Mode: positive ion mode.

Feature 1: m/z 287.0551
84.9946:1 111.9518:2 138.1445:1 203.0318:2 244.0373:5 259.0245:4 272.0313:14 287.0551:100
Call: Composition C15H11O6+; not identified further. Retention time: 119 s.
Annotated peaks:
- 287.0551 C15H11O6+ (precursor)
- 272.0313 C14H8O6+•
- 259.0245 C13H7O6+ (C2H4 lost)
- 244.0373 C13H8O5+•

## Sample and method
Mass spectrometer: Q Exactive
Preparation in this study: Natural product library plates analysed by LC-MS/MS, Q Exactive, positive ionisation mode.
Run details: method: Q Exactive, positive mode; material: natural product library plate
Project: NIH NPAC ACONN Natural Products - Q-Exactive - Positive
MassIVE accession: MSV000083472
